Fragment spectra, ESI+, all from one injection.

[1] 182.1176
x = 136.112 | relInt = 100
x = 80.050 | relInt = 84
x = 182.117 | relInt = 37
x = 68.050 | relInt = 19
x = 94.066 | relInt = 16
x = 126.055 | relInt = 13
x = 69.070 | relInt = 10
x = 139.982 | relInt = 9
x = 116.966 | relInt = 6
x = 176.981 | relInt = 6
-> Ion C10H16NO2+, likely [M+H]+ of C10H15NO2; structure open. Class: Carboxylic acids and derivatives. Eluted at 263 s.
Candidates for C10H15NO2 [M+H]+, with the chance of each: 4-methyl-2-(1h-pyrrol-1-yl)pentanoic acid, CC(C)CC(C(=O)O)n1cccc1, p=0.24; 3-methyl-2-pyrrol-1-ylpentanoic acid, CCC(C)C(C(=O)O)n1cccc1, p=0.06; none of these, p=0.70
Fragment ions: 182.117 C10H16NO2+ (precursor); 136.112 C9H14N+; 126.055 C6H8NO2+; 94.066 C6H8N+; 80.050 C5H6N+; 69.070 C5H9+; 68.050 C4H6N+

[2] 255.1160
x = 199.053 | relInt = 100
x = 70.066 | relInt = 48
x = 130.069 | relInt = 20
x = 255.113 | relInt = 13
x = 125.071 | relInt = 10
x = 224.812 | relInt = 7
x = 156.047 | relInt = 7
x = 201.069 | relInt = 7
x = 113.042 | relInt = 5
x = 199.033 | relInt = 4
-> Composition C12H19N2O2S+; not identified further. Class: Carboxylic acids and derivatives. Eluted at 198 s.
Fragment ions: 201.069 C8H13N2O2S+; 199.053 C8H11N2O2S+; 156.047 C7H10NOS+; 130.069 C6H12NS+; 125.071 C6H9N2O+; 113.042 C6H9S+; 70.066 C4H8N+

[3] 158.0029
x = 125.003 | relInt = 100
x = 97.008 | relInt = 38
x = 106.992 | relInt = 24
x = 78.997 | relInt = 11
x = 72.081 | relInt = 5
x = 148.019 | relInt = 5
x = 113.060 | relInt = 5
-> No confident match or formula. Eluted at 230 s.

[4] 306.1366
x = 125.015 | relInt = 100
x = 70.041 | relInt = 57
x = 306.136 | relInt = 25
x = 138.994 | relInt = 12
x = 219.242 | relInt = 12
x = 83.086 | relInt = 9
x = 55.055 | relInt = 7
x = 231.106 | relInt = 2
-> Ion C16H21ClN3O+, likely [M+H]+ of C16H20ClN3O; structure open. Class: Benzene and substituted derivatives. Eluted at 272 s.
Candidates for C16H20ClN3O [M+H]+, with the chance of each: CC(C)(C1CC1)C(O)(Cn1cncn1)c1ccc(Cl)cc1, p=0.20; none of these, p=0.80
Fragment ions: 306.136 C16H21ClN3O+ (precursor); 138.994 C7H4ClO+; 125.015 C7H6Cl+; 83.086 C6H11+; 55.055 C4H7+

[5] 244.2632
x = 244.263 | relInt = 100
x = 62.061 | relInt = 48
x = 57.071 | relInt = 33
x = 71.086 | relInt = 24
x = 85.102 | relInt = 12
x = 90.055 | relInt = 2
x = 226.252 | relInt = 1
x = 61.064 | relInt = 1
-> Ion C15H34NO+, likely [M+H]+ of C15H33NO; structure open. Eluted at 297 s.
Candidates for C15H33NO [M+H]+, with the chance of each: 2-(tridecan-2-ylamino)ethanol, CCCCCCCCCCCC(C)NCCO, p=0.16; none of these, p=0.84
Fragment ions: 244.263 C15H34NO+ (precursor); 85.102 C6H13+; 71.086 C5H11+; 62.061 C2H8NO+; 57.071 C4H9+

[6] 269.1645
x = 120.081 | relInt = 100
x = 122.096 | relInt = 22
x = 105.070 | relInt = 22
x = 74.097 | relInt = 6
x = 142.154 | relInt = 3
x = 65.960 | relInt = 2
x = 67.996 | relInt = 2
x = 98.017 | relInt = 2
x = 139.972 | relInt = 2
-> Ion C17H21N2O+, likely [M+H]+ of C17H20N2O; structure open. Eluted at 194 s.
Candidates for C17H20N2O [M+H]+, with the chance of each: 2-amino-3-phenyl-N-(2-phenylethyl)propanamide, NC(Cc1ccccc1)C(=O)NCCc1ccccc1 (in silico), p=0.14; none of these, p=0.86
Fragment ions: 122.096 C8H12N+; 120.081 C8H10N+; 105.070 C8H9+; 74.097 C4H12N+

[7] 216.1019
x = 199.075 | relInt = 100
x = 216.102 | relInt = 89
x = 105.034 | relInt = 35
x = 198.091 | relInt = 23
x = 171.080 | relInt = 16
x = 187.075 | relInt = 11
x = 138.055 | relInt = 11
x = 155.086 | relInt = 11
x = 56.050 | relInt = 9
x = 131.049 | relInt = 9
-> Ion C13H14NO2+, likely [M+H]+ of C13H13NO2; structure open. Eluted at 177 s.
Fragment ions: 216.102 C13H14NO2+ (precursor); 199.075 C13H11O2+; 198.091 C13H12NO+; 187.075 C12H11O2+; 171.080 C12H11O+; 155.086 C12H11+; 138.055 C7H8NO2+; 131.049 C9H7O+; 105.034 C7H5O+; 56.050 C3H6N+

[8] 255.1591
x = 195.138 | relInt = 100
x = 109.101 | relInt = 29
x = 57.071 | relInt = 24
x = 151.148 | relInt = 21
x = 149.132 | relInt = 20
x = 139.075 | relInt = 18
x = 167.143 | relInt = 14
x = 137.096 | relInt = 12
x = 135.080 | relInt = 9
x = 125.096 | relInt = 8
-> Composition C14H23O4+; not identified further. Eluted at 271 s.
Fragment ions: 195.138 C12H19O2+; 167.143 C11H19O+; 151.148 C11H19+; 149.132 C11H17+; 139.075 C8H11O2+; 137.096 C9H13O+; 135.080 C9H11O+; 125.096 C8H13O+; 109.101 C8H13+; 57.071 C4H9+

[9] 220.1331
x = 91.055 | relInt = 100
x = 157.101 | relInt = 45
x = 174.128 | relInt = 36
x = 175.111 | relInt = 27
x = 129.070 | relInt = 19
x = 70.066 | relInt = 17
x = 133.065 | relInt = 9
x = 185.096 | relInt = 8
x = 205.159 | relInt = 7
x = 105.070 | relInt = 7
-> Ion C13H18NO2+, likely [M+H]+ of C13H17NO2; structure open. Eluted at 208 s.
Fragment ions: 185.096 C13H13O+; 175.111 C12H15O+; 174.128 C12H16N+; 157.101 C12H13+; 133.065 C9H9O+; 129.070 C10H9+; 105.070 C8H9+; 91.055 C7H7+; 70.066 C4H8N+

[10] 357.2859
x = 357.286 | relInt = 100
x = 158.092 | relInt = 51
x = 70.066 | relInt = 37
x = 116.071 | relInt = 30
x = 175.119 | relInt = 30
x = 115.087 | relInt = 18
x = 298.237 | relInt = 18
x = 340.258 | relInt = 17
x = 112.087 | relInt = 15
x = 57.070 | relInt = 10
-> [M+H]+, C18H36N4O3, C(CCNC(=N)N)C(NC(=O)CCCCCCCCCCC)C(=O)O, Arg-C12:0 [level 2] Chain, branch and double-bond positions are not determined. Eluted at 276 s.
Fragment ions: 357.286 C18H37N4O3+ (precursor); 298.237 C17H32NO3+; 175.119 C6H15N4O2+; 158.092 C6H12N3O2+; 116.071 C5H10NO2+; 115.087 C5H11N2O+; 112.087 C5H10N3+; 70.066 C4H8N+; 57.070 C4H9+

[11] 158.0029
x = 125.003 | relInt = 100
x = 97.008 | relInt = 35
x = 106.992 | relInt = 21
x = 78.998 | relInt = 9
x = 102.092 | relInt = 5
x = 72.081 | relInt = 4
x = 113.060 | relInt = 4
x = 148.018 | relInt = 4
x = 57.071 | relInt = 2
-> Unknown. Eluted at 265 s.

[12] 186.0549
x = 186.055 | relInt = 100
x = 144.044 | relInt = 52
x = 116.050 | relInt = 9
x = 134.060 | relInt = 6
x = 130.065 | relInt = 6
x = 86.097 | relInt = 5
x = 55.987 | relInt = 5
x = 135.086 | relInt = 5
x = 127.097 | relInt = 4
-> Composition C11H8NO2+; not identified further. Eluted at 194 s.
Fragment ions: 186.055 C11H8NO2+ (precursor); 144.044 C9H6NO+; 130.065 C9H8N+; 116.050 C8H6N+

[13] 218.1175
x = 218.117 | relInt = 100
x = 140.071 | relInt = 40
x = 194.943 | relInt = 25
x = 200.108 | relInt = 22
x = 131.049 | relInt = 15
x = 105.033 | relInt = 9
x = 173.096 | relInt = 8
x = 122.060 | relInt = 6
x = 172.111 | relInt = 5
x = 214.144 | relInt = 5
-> Composition C13H16NO2+; not identified further. Eluted at 197 s.
Fragment ions: 218.117 C13H16NO2+ (precursor); 200.108 C13H14NO+; 173.096 C12H13O+; 140.071 C7H10NO2+; 131.049 C9H7O+; 122.060 C7H8NO+; 105.033 C7H5O+

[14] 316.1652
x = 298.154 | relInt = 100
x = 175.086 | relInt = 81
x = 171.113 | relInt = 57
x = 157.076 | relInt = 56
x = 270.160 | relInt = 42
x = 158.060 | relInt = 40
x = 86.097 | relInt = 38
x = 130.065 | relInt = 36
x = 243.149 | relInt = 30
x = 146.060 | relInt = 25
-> Level 2: C17H21N3O3 | [M+H]+ | CC(C)CC1NC(=O)C2CC3(O)c4ccccc4NC3N2C1=O Isomers are not excluded. Eluted at 185 s.
Fragment ions: 270.160 C16H20N3O+; 243.149 C15H19N2O+; 175.086 C10H11N2O+; 171.113 C8H15N2O2+; 158.060 C10H8NO+; 157.076 C10H9N2+; 146.060 C9H8NO+; 130.065 C9H8N+; 86.097 C5H12N+

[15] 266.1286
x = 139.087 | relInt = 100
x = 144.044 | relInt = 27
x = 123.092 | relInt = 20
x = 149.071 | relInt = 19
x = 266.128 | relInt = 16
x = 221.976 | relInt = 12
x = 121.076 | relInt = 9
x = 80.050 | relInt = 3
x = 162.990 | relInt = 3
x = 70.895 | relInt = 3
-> Ion C16H16N3O+, likely [M+H]+ of C16H15N3O; structure open. Class: Indoles and derivatives. Eluted at 210 s.
Fragment ions: 266.128 C16H16N3O+ (precursor); 149.071 C8H9N2O+; 144.044 C9H6NO+; 139.087 C7H11N2O+; 123.092 C7H11N2+; 121.076 C7H9N2+

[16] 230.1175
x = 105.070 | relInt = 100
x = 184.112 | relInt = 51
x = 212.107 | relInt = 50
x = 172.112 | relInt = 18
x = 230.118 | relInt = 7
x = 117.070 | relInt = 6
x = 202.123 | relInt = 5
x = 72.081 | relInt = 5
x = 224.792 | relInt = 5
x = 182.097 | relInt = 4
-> Ion C14H16NO2+, likely [M+H]+ of C14H15NO2; structure open. Eluted at 239 s.
Candidates for C14H15NO2 [M+H]+, with the chance of each: Ganodine, O=Cc1ccc(CO)n1CCc1ccccc1, p=0.30; O=C(CO)c1cccn1CCc1ccccc1 (in silico), p=0.06; none of these, p=0.64
Fragment ions: 230.118 C14H16NO2+ (precursor); 212.107 C14H14NO+; 202.123 C13H16NO+; 184.112 C13H14N+; 182.097 C13H12N+; 172.112 C12H14N+; 117.070 C9H9+; 105.070 C8H9+; 72.081 C4H10N+

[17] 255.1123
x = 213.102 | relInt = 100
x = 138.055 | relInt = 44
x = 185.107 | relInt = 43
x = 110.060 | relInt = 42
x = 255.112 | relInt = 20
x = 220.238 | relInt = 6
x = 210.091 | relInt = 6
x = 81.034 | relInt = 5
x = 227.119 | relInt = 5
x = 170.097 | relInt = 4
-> Composition C15H15N2O2+; not identified further. Eluted at 204 s.
Candidates for C15H14N2O2 [M+H]+, with the chance of each: 3-[2-(1H-indol-3-yl)-2-oxoethylidene]piperidin-2-one, O=C1NCCCC1=CC(=O)c1c[nH]c2ccccc12, p=0.25; none of these, p=0.75
Fragment ions: 255.112 C15H15N2O2+ (precursor); 227.119 C14H15N2O+; 213.102 C13H13N2O+; 210.091 C14H12NO+; 185.107 C12H13N2+; 138.055 C7H8NO2+; 110.060 C6H8NO+; 81.034 C5H5O+

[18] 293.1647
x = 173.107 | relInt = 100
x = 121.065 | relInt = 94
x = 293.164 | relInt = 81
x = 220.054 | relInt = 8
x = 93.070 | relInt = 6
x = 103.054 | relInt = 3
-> Composition C19H21N2O+; not identified further. Eluted at 181 s.
Fragment ions: 293.164 C19H21N2O+ (precursor); 173.107 C11H13N2+; 121.065 C8H9O+; 93.070 C7H9+

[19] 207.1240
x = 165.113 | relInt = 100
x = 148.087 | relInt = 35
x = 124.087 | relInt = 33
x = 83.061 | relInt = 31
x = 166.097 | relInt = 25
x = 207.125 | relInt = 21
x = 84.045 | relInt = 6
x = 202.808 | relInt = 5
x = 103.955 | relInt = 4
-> Composition C10H15N4O+; not identified further. Eluted at 180 s.
Fragment ions: 207.125 C10H15N4O+ (precursor); 166.097 C8H12N3O+; 165.113 C8H13N4+; 148.087 C8H10N3+; 124.087 C6H10N3+; 84.045 C4H6NO+; 83.061 C4H7N2+

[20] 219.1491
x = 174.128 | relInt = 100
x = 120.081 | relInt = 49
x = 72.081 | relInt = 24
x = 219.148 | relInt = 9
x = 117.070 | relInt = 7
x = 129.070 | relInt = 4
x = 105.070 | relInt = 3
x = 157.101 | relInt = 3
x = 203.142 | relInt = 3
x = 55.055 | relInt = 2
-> Composition C13H19N2O+; not identified further. Class: Carboxylic acids and derivatives. Eluted at 176 s.
Candidates, with the chance of each: 3-benzyl-6,6-dimethylpiperazin-2-one, CC1(C)CNC(Cc2ccccc2)C(=O)N1 as [M+H]+, p=0.15; 2-[(2-hydroxy-2-phenylethyl)amino]-3-methylbutanamide, CC(C)C(NCC(O)c1ccccc1)C(N)=O as [M+H-H2O]+, p=0.04; none of these, p=0.81
Fragment ions: 219.148 C13H19N2O+ (precursor); 174.128 C12H16N+; 129.070 C10H9+; 120.081 C8H10N+; 117.070 C9H9+; 72.081 C4H10N+

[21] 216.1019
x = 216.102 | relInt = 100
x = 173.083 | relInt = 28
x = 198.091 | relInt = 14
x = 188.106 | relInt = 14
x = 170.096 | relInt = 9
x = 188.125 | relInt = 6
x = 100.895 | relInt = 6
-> Ion C13H14NO2+, likely [M+H]+ of C13H13NO2; structure open. Eluted at 219 s.
Fragment ions: 216.102 C13H14NO2+ (precursor); 198.091 C13H12NO+; 188.106 C12H14NO+; 173.083 C11H11NO+•; 170.096 C12H12N+

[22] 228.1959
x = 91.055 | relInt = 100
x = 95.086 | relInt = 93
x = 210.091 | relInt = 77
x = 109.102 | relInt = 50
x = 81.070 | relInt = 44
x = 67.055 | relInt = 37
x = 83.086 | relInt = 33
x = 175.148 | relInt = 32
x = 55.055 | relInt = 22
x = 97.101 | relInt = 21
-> Composition C13H26NO2+; not identified further. Eluted at 267 s.
Fragment ions: 175.148 C13H19+; 109.102 C8H13+; 97.101 C7H13+; 95.086 C7H11+; 91.055 C7H7+; 83.086 C6H11+; 81.070 C6H9+; 67.055 C5H7+; 55.055 C4H7+

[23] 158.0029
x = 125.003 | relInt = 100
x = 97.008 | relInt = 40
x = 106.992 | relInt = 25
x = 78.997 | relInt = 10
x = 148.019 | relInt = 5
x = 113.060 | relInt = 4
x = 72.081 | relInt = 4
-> No annotation. Eluted at 214 s.

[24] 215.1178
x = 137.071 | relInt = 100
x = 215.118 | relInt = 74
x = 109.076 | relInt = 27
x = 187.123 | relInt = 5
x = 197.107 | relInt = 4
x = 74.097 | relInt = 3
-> Ion C13H15N2O+, likely [M+H]+ of C13H14N2O; structure open. Eluted at 194 s.
Candidates for C13H14N2O [M+H]+, with the chance of each: Butrepyrazinone, Cc1nc(Cc2ccccc2)c(=O)[nH]c1C, p=0.36; 6-benzyl-3,5-dimethyl-1H-pyrazin-2-one, Cc1nc(C)c(=O)[nH]c1Cc1ccccc1, p=0.04; none of these, p=0.60
Fragment ions: 215.118 C13H15N2O+ (precursor); 187.123 C12H15N2+; 137.071 C7H9N2O+; 109.076 C6H9N2+

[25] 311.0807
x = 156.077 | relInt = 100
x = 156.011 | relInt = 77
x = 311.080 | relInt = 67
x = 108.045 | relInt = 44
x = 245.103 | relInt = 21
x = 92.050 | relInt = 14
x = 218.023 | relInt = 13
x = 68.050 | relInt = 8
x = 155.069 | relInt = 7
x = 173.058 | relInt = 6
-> Sulfadimethoxine, C12H14N4O4S, [M+H]+, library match (level 2). SMILES N(c1cc(OC)nc(OC)n1)S(=O)(=O)c1ccc(N)cc1 Alternative with the same formula: Sulfadoxine (COc1ncnc(NS(=O)(=O)c2ccc(N)cc2)c1OC). Eluted at 202 s.
Fragment ions: 311.080 C12H15N4O4S+ (precursor); 245.103 C12H13N4O2+; 218.023 C6H8N3O4S+; 156.077 C6H10N3O2+; 156.011 C6H6NO2S+; 108.045 C6H6NO+; 92.050 C6H6N+; 68.050 C4H6N+

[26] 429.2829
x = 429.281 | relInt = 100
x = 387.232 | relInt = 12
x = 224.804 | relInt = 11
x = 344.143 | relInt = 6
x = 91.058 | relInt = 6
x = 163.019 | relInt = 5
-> Not annotated. Eluted at 290 s.

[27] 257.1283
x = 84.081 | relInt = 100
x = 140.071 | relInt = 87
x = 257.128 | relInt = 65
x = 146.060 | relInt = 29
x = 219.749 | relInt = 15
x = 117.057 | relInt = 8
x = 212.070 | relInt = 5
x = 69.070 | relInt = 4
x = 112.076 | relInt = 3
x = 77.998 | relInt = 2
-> Composition C15H17N2O2+; not identified further. Eluted at 191 s.
Fragment ions: 257.128 C15H17N2O2+ (precursor); 212.070 C13H10NO2+; 146.060 C9H8NO+; 140.071 C7H10NO2+; 84.081 C5H10N+

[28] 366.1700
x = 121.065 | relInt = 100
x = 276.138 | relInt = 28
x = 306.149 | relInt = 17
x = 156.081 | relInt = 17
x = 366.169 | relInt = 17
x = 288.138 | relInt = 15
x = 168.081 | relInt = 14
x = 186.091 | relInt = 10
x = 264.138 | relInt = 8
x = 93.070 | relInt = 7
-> Composition C22H24NO4+; not identified further. Eluted at 245 s.
Fragment ions: 366.169 C22H24NO4+ (precursor); 306.149 C20H20NO2+; 288.138 C20H18NO+; 276.138 C19H18NO+; 264.138 C18H18NO+; 186.091 C12H12NO+; 168.081 C12H10N+; 156.081 C11H10N+; 121.065 C8H9O+; 93.070 C7H9+

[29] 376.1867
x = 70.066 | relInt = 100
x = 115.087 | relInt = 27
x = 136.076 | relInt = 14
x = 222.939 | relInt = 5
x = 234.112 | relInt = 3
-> Ion C19H26N3O5+, likely [M+H]+ of C19H25N3O5; structure open. Class: Carboxylic acids and derivatives. Eluted at 181 s.
Candidates for C19H25N3O5 [M+H]+, with the chance of each: CC(C)C(=O)C(=O)NC(Cc1ccc(O)cc1)C(=O)N1CCCC1C(N)=O (in silico), p=0.14; none of these, p=0.86
Fragment ions: 136.076 C8H10NO+; 115.087 C5H11N2O+; 70.066 C4H8N+

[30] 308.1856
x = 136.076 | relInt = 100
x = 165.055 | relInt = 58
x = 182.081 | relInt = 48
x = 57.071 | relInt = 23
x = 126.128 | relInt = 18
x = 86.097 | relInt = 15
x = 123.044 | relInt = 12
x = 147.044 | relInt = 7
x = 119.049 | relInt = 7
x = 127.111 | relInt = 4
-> Putatively Tyr-C8:0 (C17H25NO4, [M+H]+): O=C(O)C(Cc1ccc(O)cc1)NC(=O)CCCCCCC. Eluted at 255 s.
Fragment ions: 182.081 C9H12NO3+; 165.055 C9H9O3+; 147.044 C9H7O2+; 136.076 C8H10NO+ tyrosine immonium; 127.111 C8H15O+; 123.044 C7H7O2+; 119.049 C8H7O+; 57.071 C4H9+

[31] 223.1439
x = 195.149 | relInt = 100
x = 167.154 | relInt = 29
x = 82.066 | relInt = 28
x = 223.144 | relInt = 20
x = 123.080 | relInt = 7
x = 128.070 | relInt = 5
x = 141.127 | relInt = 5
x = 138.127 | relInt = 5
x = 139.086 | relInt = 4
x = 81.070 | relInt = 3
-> Composition C12H19N2O2+; not identified further. Class: Carboxylic acids and derivatives. Eluted at 183 s.
Fragment ions: 223.144 C12H19N2O2+ (precursor); 195.149 C11H19N2O+; 167.154 C10H19N2+; 141.127 C9H17O+; 139.086 C7H11N2O+; 138.127 C9H16N+; 128.070 C6H10NO2+; 123.080 C8H11O+; 82.066 C5H8N+

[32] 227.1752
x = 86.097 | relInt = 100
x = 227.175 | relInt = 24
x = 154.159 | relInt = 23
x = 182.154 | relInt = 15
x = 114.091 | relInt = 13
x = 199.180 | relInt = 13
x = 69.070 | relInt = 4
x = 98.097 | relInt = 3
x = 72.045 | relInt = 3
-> Composition C12H23N2O2+; not identified further. Class: Carboxylic acids and derivatives. Eluted at 186 s.
Fragment ions: 227.175 C12H23N2O2+ (precursor); 199.180 C11H23N2O+; 182.154 C11H20NO+; 154.159 C10H20N+; 114.091 C6H12NO+; 86.097 C5H12N+; 69.070 C5H9+

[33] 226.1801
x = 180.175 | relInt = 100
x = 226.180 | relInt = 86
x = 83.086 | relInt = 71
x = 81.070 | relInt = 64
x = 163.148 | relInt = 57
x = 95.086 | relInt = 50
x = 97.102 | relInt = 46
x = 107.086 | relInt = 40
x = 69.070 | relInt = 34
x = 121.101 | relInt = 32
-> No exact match. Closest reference: FA 13:1;O2 ([M+H-H2O]+ 227.1642), shifted by -0.9840 (+HN -O). That gives C13H24NO2+. Suggests O replaced by NH (such as acid to amide). The link is tentative. Eluted at 241 s.
Fragment ions: 226.180 C13H24NO2+ (precursor); 180.175 C12H22N+; 163.148 C12H19+; 121.101 C9H13+; 107.086 C8H11+; 97.102 C7H13+; 95.086 C7H11+; 83.086 C6H11+; 81.070 C6H9+; 69.070 C5H9+

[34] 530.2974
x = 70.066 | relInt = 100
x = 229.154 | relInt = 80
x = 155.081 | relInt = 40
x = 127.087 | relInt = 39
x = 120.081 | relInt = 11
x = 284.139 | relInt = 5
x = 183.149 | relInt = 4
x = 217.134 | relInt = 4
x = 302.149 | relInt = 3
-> Composition C27H40N5O6+; not identified further. Class: Polypeptides. Eluted at 182 s.
Fragment ions: 284.139 C16H18N3O2+; 229.154 C11H21N2O3+; 217.134 C13H17N2O+; 183.149 C10H19N2O+; 155.081 C7H11N2O2+; 127.087 C6H11N2O+; 120.081 C8H10N+; 70.066 C4H8N+

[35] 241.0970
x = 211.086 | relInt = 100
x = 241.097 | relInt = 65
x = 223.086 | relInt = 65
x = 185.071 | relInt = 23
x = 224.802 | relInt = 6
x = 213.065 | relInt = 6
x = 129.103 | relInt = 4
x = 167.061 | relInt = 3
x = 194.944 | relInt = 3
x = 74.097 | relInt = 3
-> Ion C14H13N2O2+, likely [M+H]+ of C14H12N2O2; structure open. Eluted at 215 s.
Candidates for C14H12N2O2 [M+H]+, with the chance of each: 3-hydroxy-1-(9H-pyrido[3,4-b]indol-1-yl)propan-1-one, O=C(CCO)c1nccc2c1[nH]c1ccccc12 (in silico), p=0.21; none of these, p=0.79
Fragment ions: 241.097 C14H13N2O2+ (precursor); 223.086 C14H11N2O+; 211.086 C13H11N2O+; 185.071 C11H9N2O+

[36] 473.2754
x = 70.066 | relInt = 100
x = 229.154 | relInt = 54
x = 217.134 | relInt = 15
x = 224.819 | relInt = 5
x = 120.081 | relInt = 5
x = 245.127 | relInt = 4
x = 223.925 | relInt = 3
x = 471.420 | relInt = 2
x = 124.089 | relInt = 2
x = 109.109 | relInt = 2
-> Composition C25H37N4O5+; not identified further. Eluted at 176 s.
Fragment ions: 229.154 C11H21N2O3+; 217.134 C13H17N2O+; 120.081 C8H10N+; 70.066 C4H8N+

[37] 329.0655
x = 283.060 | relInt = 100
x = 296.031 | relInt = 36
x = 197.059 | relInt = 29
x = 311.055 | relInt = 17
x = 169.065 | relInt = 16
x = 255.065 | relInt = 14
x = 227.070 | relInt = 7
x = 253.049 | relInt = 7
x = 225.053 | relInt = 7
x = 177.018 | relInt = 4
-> Ion C17H13O7+, likely [M+H]+ of C17H12O7; structure open. Eluted at 251 s.
Fragment ions: 311.055 C17H11O6+; 283.060 C16H11O5+; 255.065 C15H11O4+; 253.049 C15H9O4+; 227.070 C14H11O3+; 197.059 C13H9O2+; 177.018 C9H5O4+; 169.065 C12H9O+

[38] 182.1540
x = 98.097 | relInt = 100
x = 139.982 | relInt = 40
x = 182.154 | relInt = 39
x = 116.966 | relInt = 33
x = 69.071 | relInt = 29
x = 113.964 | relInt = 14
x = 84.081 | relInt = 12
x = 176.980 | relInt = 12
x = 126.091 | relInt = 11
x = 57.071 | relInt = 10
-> Composition C11H20NO+; not identified further. Possibly formed in the source. Eluted at 186 s.
Fragment ions: 182.154 C11H20NO+ (precursor); 126.091 C7H12NO+; 98.097 C6H12N+; 84.081 C5H10N+; 69.071 C5H9+; 57.071 C4H9+

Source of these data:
Organism: Escherichia coli
Acquired on: Q Exactive HF
Study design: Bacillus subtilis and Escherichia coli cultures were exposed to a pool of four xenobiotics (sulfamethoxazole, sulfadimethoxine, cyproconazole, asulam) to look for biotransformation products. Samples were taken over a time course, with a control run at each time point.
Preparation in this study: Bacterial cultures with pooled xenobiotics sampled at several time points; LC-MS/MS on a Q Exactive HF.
Time: time point 1
Method: Q Exactive HF
Project: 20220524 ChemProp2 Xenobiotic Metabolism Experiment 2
